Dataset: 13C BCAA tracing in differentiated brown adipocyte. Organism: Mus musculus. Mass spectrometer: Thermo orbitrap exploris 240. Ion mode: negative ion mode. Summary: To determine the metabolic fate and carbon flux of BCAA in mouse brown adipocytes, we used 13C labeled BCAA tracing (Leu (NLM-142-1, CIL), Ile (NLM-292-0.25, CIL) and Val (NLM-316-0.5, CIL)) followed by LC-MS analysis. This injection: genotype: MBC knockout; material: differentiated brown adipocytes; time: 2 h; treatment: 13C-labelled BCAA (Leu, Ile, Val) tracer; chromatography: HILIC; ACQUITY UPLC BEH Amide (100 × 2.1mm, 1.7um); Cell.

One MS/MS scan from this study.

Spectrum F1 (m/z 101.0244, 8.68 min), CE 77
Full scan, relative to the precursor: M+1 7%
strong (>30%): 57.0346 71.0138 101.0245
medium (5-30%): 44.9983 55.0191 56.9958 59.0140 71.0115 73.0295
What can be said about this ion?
Composition C4H5O3-; not identified further.
Peaks: 44.9983 CHO2- | 55.0191 C3H3O- | 57.0346 C3H5O- | 59.0140 C2H3O2- | 71.0138 C3H3O2- | 73.0295 C3H5O2- | 101.0245 C4H5O3- (precursor)
